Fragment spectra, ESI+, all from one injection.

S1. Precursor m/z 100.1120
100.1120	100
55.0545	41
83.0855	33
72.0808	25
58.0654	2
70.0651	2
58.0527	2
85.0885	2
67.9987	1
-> Composition C6H14N+; not identified further. Likely class: Organonitrogen compounds. It comes off at 9.6 min.
Fragment ions: m/z 100.1120 precursor; m/z 83.0855 C6H11+ (NH3 lost); m/z 72.0808 C4H10N+ (C2H4 lost); m/z 70.0651 C4H8N+ (C2H6 lost); m/z 58.0654 C3H8N+ (C3H6 lost); m/z 55.0545 C4H7+ (C2H7N lost)

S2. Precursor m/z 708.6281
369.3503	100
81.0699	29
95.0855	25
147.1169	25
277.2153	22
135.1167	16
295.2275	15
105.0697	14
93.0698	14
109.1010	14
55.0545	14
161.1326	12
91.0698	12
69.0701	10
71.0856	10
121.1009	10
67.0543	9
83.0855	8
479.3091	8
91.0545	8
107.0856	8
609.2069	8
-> C47H82NO3+; most likely C47H78O3 as [M+NH4]+. No structure assigned. Likely class: Steroids and steroid derivatives. It comes off at 9.7 min.
Fragment ions: m/z 369.3503 C27H45+; m/z 295.2275 C18H31O3+; m/z 277.2153 C18H29O2+; m/z 161.1326 C12H17+; m/z 147.1169 C11H15+; m/z 135.1167 C10H15+; m/z 121.1009 C9H13+; m/z 109.1010 C8H13+; m/z 107.0856 C8H11+; m/z 105.0697 C8H9+; m/z 95.0855 C7H11+; m/z 93.0698 C7H9+; m/z 91.0545 C7H7+; m/z 83.0855 C6H11+; m/z 81.0699 C6H9+; m/z 71.0856 C5H11+; m/z 69.0701 C5H9+; m/z 67.0543 C5H7+; m/z 55.0545 C4H7+

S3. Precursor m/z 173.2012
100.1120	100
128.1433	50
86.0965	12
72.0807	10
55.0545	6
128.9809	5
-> C10H25N2+; most likely C10H24N2 as [M+H]+. No structure assigned. Likely class: Organonitrogen compounds. It comes off at 9.7 min.
Chance of each structure for C10H24N2 [M+H]+: 1-N,1-N,3-N-triethylbutane-1,3-diamine, CCNC(C)CCN(CC)CC: 0.13; none of these: 0.87
Fragment ions: m/z 128.1433 C8H18N+ (C2H7N lost); m/z 100.1120 C6H14N+ (C4H11N lost); m/z 86.0965 C5H12N+ (C5H13N lost); m/z 72.0807 C4H10N+; m/z 55.0545 C4H7+

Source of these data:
Sample origin: Mus musculus
Instrument: Q Exactive
Study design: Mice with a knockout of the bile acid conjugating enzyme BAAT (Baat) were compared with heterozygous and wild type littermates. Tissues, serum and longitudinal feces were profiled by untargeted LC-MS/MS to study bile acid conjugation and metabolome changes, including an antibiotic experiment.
Run details: extract: 70% methanol; material: gallbladder
Study: BAAT knockout mouse metabolome
